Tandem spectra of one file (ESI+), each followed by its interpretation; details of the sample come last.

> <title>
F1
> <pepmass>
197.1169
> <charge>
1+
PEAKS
141.055 | 100 C7H9O3+ (C4H8 lost)
179.107 | 78 C11H15O2+ (H2O lost)
197.117 | 50 precursor
97.028 | 29 C5H5O2+ (C6H12O lost)
123.044 | 26 C7H7O2+ (C4H10O lost)
151.112 | 20 C10H15O+ (CH2O2 lost)
99.044 | 16 C5H7O2+ (C6H10O lost)
95.049 | 9 C6H7O+ (C5H10O2 lost)
137.096 | 7 C9H13O+ (C2H4O2 lost)
57.070 | 7 C4H9+ (C7H8O3 lost)
113.059 | 5 C6H9O2+ (C5H8O lost)
ID: The ion is C11H17O3+. Confidence 1.00. tR 17.0 min.

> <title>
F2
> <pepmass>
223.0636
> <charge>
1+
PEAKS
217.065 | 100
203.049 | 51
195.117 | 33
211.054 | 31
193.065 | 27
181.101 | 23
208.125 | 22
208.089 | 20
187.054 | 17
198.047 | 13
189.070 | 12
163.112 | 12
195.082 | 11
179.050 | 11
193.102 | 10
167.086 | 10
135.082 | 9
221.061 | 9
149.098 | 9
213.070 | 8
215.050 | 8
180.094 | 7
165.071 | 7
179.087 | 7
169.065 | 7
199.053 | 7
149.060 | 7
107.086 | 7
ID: No confident match or formula. tR 17.4 min.

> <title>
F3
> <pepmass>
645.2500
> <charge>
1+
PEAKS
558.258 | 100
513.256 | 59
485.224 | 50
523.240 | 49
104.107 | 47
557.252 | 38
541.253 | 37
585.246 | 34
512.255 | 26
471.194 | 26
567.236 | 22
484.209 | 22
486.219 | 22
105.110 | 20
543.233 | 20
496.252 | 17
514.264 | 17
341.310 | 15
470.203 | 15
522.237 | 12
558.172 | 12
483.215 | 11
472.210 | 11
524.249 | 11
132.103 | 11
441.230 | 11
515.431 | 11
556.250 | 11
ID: No annotation. tR 18.7 min.

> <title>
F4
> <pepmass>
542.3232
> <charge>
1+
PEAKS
184.073 | 100 C5H15NO4P+
104.107 | 38 C5H14NO+
86.096 | 11 C5H12N+
125.000 | 6 C2H6O4P+
ID: LPC 20:5, C28H48NO7P, [M+H]+; lysophosphatidylcholine by its class-specific fragments. The chain is known only by its carbons and double bonds. tR 17.4 min.

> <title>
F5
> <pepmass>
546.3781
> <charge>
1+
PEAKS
546.378 | 100 precursor
236.149 | 28 C10H22NO5+
144.102 | 16 C7H14NO2+
100.112 | 12 C6H14N+
91.054 | 4 C7H7+
93.070 | 3 C7H9+
237.152 | 3
58.065 | 3 C3H8N+
131.085 | 3 C10H11+
105.069 | 3 C8H9+
79.054 | 3 C6H7+
119.085 | 2 C9H11+
81.070 | 2 C6H9+
95.085 | 2 C7H11+
145.101 | 2 C11H13+
67.054 | 2 C5H7+
117.070 | 2 C9H9+
60.081 | 2
107.085 | 2 C8H11+
218.139 | 1 C10H20NO4+
133.101 | 1 C10H13+
85.028 | 1 C4H5O2+
121.101 | 1 C9H13+
ID: Lipid: LDGTS 22:6 (C32H51NO6, [M+H]+). tR 17.2 min.

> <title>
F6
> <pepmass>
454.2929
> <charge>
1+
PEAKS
299.258 | 100 C18H35O3+ (C3H10NO4P lost)
58.065 | 50 C3H8N+
300.262 | 27
95.085 | 6 C7H11+
76.076 | 5 C3H10NO+
ID: C21H45NO7P+; most likely C21H44NO7P as [M+H]+. No structure assigned. Class: Glycerophospholipids. Confidence 0.98. tR 17.6 min.
Possible structures for C21H44NO7P [M+H]+ (probability): CCC(C)CCCCCCCCCCC(=O)OCC(O)COP(=O)(O)OCCNC 0.14 | CCCCCCCCCCCCCCC(=O)OCC(O)COP(=O)(O)OCCNC (in silico) 0.12 | not listed 0.74

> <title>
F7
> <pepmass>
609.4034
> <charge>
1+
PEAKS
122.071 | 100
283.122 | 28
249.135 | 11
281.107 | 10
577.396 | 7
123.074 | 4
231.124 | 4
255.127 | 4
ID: No confident match or formula. tR 17.3 min.

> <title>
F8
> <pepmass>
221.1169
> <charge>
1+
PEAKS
179.107 | 100 C11H15O2+ (C2H2O lost)
165.055 | 86 C9H9O3+ (C4H8 lost)
221.117 | 72 precursor
137.060 | 9 C8H9O2+ (C5H8O lost)
203.107 | 8 C13H15O2+ (H2O lost)
193.122 | 6 C12H17O2+ (CO lost)
161.096 | 6 C11H13O+ (C2H4O2 lost)
175.112 | 5 C12H15O+ (CH2O2 lost)
189.091 | 4 C12H13O2+ (CH4O lost)
57.070 | 4 C4H9+ (C9H8O3 lost)
ID: The ion is C13H17O3+. Confidence 1.00. tR 18.6 min.

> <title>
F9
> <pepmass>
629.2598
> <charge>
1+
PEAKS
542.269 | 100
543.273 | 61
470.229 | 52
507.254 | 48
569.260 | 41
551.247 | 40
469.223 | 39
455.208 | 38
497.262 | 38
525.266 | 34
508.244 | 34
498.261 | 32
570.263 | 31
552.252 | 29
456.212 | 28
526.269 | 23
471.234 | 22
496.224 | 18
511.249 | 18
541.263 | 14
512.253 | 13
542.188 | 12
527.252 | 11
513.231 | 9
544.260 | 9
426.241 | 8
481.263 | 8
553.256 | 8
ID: No annotation. tR 18.3 min.

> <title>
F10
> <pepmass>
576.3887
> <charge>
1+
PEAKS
576.390 | 100 precursor
91.054 | 11 C7H7+
93.070 | 10 C7H9+
79.054 | 8 C6H7+
104.107 | 8 C5H14NO+
105.070 | 7 C8H9+
131.086 | 7 C10H11+
119.085 | 7 C9H11+
81.070 | 6 C6H9+
95.085 | 6 C7H11+
67.054 | 6 C5H7+
413.269 | 6 C26H37O4+ (C7H17NO3 lost)
117.070 | 5 C9H9+
107.085 | 5 C8H11+
73.028 | 5 C3H5O2+
145.101 | 4 C11H13+
133.101 | 4 C10H13+
143.086 | 3 C11H11+
121.101 | 3 C9H13+
159.117 | 3 C12H15+
192.123 | 3 C8H18NO4+
129.070 | 2 C10H9+
101.060 | 2 C5H9O2+
157.101 | 2 C12H13+
60.081 | 2 C3H10N+
147.117 | 2 C11H15+
248.150 | 2 C11H22NO5+
109.101 | 2 C8H13+
ID: The ion is C33H54NO7+. Confidence 0.91. tR 17.3 min.

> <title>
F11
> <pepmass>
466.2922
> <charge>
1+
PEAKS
311.258 | 100 C19H35O3+ (C3H10NO4P lost)
121.101 | 13 C9H13+
83.085 | 12 C6H11+
135.117 | 11 C10H15+
97.101 | 11 C7H13+
95.085 | 9 C7H11+
81.070 | 9 C6H9+
69.070 | 6 C5H9+
149.132 | 6 C11H17+
237.221 | 5 C16H29O+
109.101 | 5 C8H13+
107.085 | 5 C8H11+
58.065 | 4 C3H8N+
137.132 | 4 C10H17+
219.210 | 4 C16H27+
ID: The ion is C22H45NO7P+. Class: Glycerophospholipids. Confidence 0.99. tR 17.2 min.

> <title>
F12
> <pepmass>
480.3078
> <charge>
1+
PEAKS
339.289 | 100 C21H39O3+ (C2H8NO4P lost)
465.082 | 36
144.102 | 27 C7H14NO2+
463.076 | 23
83.086 | 21 C6H11+
464.085 | 21
466.098 | 20
168.079 | 19 C5H15NO3P+
ID: Fragments are those of a lysophosphatidylethanolamine. Mass fits LPE 18:1, C23H46NO7P, as [M+H]+. tR 18.3 min.

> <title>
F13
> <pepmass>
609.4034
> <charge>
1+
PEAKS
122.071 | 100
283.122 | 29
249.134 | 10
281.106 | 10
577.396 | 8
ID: No confident match or formula. tR 17.3 min.

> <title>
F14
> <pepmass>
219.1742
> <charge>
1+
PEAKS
219.174 | 100 precursor
203.143 | 11 C14H19O+ (CH4 lost)
187.087 | 1
204.092 | 1
ID: The ion is C15H23O+. Confidence 0.99. tR 19.2 min.

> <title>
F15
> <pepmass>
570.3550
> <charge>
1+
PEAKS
184.073 | 100 C5H15NO4P+
104.107 | 36 C5H14NO+
86.096 | 12 C5H12N+
125.000 | 7 C2H6O4P+
ID: LPC 22:5, C30H52NO7P, [M+H]+; lysophosphatidylcholine by its class-specific fragments. The chain is known only by its carbons and double bonds. tR 18.5 min.

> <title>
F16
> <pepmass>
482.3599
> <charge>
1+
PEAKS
104.107 | 100 C5H14NO+
184.073 | 39 C5H15NO4P+
86.096 | 12 C5H12N+
125.000 | 10 C2H6O4P+
105.110 | 6
ID: Lipid LPC O-16:0 (C24H52NO6P, [M+H]+), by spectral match. (ether lysophosphatidylcholine). tR 18.5 min.

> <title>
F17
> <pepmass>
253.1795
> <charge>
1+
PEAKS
197.117 | 100 C11H17O3+ (C4H8 lost)
141.055 | 65 C7H9O3+ (C8H16 lost)
179.106 | 22 C11H15O2+ (C4H10O lost)
208.097 | 11
123.044 | 7 C7H7O2+ (C8H18O lost)
211.148 | 5
97.028 | 4 C5H5O2+ (C10H20O lost)
225.128 | 4
ID: C15H25O3+; most likely C15H24O3 as [M+H]+. No structure assigned. Confidence 0.94. tR 17.2 min.

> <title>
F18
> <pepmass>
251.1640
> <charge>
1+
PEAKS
251.164 | 100 precursor
191.143 | 16 C13H19O+ (C2H4O2 lost)
233.154 | 14 C15H21O2+ (H2O lost)
195.102 | 4 C11H15O3+ (C4H8 lost)
121.101 | 4 C9H13+ (C6H10O3 lost)
209.154 | 4 C13H21O2+ (C2H2O lost)
163.148 | 3 C12H19+ (C3H4O3 lost)
173.132 | 3 C13H17+ (C2H6O3 lost)
149.096 | 2 C10H13O+ (C5H10O2 lost)
153.091 | 2 C9H13O2+ (C6H10O lost)
177.091 | 2 C11H13O2+ (C4H10O lost)
107.085 | 2 C8H11+ (C7H12O3 lost)
135.081 | 2 C9H11O+ (C6H12O2 lost)
135.117 | 2 C10H15+ (C5H8O3 lost)
133.101 | 2 C10H13+ (C5H10O3 lost)
205.159 | 1 C14H21O+ (CH2O2 lost)
187.148 | 1 C14H19+ (CH2O2 + H2O lost)
145.101 | 1 C11H13+ (C4H10O3 lost)
177.164 | 1 C13H21+ (C2H2O3 lost)
131.085 | 1 C10H11+ (C5H12O3 lost)
149.133 | 1 C11H17+ (C4H6O3 lost)
219.138 | 1 C14H19O2+ (CH4O lost)
117.054 | 1 C5H9O3+ (C10H14 lost)
158.109 | 1
167.107 | 1 C10H15O2+ (C5H8O lost)
236.121 | 1
189.164 | 1 C14H21+ (CH2O3 lost)
95.086 | 1 C7H11+ (C8H12O3 lost)
ID: C15H23O3+; most likely C15H22O3 as [M+H]+. No structure assigned. Confidence 0.94. tR 17.6 min.

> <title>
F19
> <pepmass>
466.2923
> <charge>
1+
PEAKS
311.258 | 100 C19H35O3+ (C3H10NO4P lost)
121.101 | 13 C9H13+
135.117 | 12 C10H15+
95.085 | 10 C7H11+
97.101 | 9 C7H13+
83.085 | 9 C6H11+
81.070 | 9 C6H9+
109.101 | 6 C8H13+
149.132 | 6 C11H17+
69.070 | 6 C5H9+
237.222 | 5 C16H29O+
107.085 | 5 C8H11+
93.070 | 5 C7H9+
219.212 | 5
123.116 | 4 C9H15+
ID: The ion is C22H45NO7P+. Class: Glycerophospholipids. Confidence 0.99. tR 17.2 min.

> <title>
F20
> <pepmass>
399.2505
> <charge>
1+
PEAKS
199.073 | 100 C6H16O5P+
101.096 | 80 C6H13O+
57.070 | 66 C4H9+
143.010 | 65 C2H8O5P+
98.984 | 63 H4O4P+
83.085 | 56 C6H11+
125.000 | 25 C2H6O4P+
55.054 | 22 C4H7+
59.049 | 7 C3H7O+
200.077 | 5
116.995 | 5
299.161 | 5 C12H28O6P+ (C6H12O lost)
102.099 | 4
ID: [M+H]+ of Tri(butoxyethyl)phosphate (C18H39O7P); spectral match. CCCCOCCOP(=O)(OCCOCCCC)OCCOCCCC. Belongs to Organic acids and derivatives / Organic phosphoric acids and derivatives. tR 18.9 min.

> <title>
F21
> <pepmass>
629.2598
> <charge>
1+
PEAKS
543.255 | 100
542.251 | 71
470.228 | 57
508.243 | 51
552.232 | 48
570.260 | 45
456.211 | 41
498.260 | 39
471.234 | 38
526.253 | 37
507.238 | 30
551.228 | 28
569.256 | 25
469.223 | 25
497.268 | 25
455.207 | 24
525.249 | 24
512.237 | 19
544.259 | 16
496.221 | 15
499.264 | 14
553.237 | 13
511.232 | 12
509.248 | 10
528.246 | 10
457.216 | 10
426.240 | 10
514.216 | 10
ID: No annotation. tR 18.3 min.

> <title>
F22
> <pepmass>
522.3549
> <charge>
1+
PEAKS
184.073 | 100 C5H15NO4P+
104.107 | 63 C5H14NO+
86.096 | 18 C5H12N+
125.000 | 8 C2H6O4P+
ID: LPC 18:1, C26H52NO7P, [M+H]+; lysophosphatidylcholine by its class-specific fragments. tR 18.5 min.

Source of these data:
Source given for the study: environmental samples
Acquired on: Q Exactive
Preparation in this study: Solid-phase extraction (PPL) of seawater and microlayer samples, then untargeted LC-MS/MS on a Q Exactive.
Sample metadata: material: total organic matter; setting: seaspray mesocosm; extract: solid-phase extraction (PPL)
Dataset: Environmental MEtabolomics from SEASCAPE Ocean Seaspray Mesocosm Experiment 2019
